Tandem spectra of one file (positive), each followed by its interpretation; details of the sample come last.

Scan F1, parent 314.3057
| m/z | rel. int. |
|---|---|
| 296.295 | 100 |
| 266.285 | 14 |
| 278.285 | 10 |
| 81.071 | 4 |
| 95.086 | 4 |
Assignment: Likely formula C19H39NO2 ([M+H]+, ion C19H40NO2+). Confidence 0.97. tR 9.3 min.
Annotated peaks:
  81.071: C6H9+
  95.086: C7H11+
  266.285: C18H36N+ loss of CH4O2
  278.285: C19H36N+ loss of 2 H2O
  296.295: C19H38NO+ loss of H2O

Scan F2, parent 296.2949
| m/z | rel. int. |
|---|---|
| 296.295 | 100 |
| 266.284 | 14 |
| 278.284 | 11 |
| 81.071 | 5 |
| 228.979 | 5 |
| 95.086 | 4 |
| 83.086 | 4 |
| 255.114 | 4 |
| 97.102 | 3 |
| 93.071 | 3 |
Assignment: Ion formula C19H38NO+; adduct and structure open. Confidence 1.00. Co-elutes with F1, which gives this ion as a fragment: possibly formed in the source. tR 9.3 min.
Annotated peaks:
  81.071: C6H9+
  83.086: C6H11+
  93.071: C7H9+
  95.086: C7H11+
  97.102: C7H13+ loss of C12H25NO
  266.284: C18H36N+ loss of CH2O
  278.284: C19H36N+ loss of H2O
  296.295: precursor

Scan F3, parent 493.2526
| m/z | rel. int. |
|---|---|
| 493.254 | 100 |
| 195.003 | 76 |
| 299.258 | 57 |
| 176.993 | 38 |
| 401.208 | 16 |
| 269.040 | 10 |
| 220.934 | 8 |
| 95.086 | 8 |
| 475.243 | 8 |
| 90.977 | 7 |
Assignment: Lipid LPG 15:0 (C21H43O9P, [M+Na]+); chains and positions are not fixed. Confidence 0.92. tR 9.3 min.
Annotated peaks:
  95.086: C7H11+
  176.993: C3H7NaO5P+
  195.003: C3H9NaO6P+
  269.040: C6H15NaO8P+
  299.258: C18H35O3+ loss of C3H8NaO6P
  401.208: C18H35NaO6P+ loss of C3H8O3
  475.243: C21H41NaO8P+ loss of H2O
  493.254: precursor

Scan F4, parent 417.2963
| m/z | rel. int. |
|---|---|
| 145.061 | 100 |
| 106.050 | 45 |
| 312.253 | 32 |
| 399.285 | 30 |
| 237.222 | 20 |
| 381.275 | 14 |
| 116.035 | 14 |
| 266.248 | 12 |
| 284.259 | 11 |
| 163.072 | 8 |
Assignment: Likely formula C21H40N2O6 ([M+H]+, ion C21H41N2O6+). Confidence 0.98. tR 9.3 min.
Possible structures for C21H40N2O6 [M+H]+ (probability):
  CCCCCCCCCCCCCC(O)CC(=O)NCC(=O)NC(CO)C(=O)O (in silico): 15%
  CC(C)CCCCCCCCCCC(O)CC(=O)NCC(=O)NC(CO)C(=O)O (in silico): 6%
  not listed: 79%
Annotated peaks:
  106.050: C3H8NO3+
  116.035: C4H6NO3+
  145.061: C5H9N2O3+
  163.072: C5H11N2O4+
  237.222: C16H29O+ loss of C5H12N2O5
  266.248: C17H32NO+ loss of C4H9NO5
  284.259: C17H34NO2+ loss of C4H7NO4
  312.253: C18H34NO3+ loss of C3H7NO3
  381.275: C21H37N2O4+ loss of 2 H2O
  399.285: C21H39N2O5+ loss of H2O

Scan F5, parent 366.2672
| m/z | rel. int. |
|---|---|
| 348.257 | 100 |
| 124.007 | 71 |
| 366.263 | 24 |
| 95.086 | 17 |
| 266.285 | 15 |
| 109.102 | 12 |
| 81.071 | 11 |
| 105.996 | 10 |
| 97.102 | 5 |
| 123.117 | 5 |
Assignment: Likely formula C18H39NO4S ([M+H]+, ion C18H40NO4S+). Likely class: Organic sulfonic acids and derivatives. Confidence 0.98. tR 9.3 min.
Possible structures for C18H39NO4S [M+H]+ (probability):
  2-amino-3-hydroxy-octadecane-1-sulfonate, CCCCCCCCCCCCCCCC(O)C(N)CS(=O)(=O)O: 49%
  not listed: 51%
Annotated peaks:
  81.071: C6H9+
  95.086: C7H11+
  97.102: C7H13+
  105.996: C2H4NO2S+
  109.102: C8H13+
  123.117: C9H15+
  124.007: C2H6NO3S+
  266.285: C18H36N+ loss of H4O4S
  348.257: C18H38NO3S+ loss of H2O

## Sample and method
Organism: Mus musculus
Mass spectrometer: Q Exactive
Health: healthy
Time: day 96
Method: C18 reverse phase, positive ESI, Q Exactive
Extract: methanol-water (4:1)
Treatment: normal chow diet (control)
Material: feces
Dataset: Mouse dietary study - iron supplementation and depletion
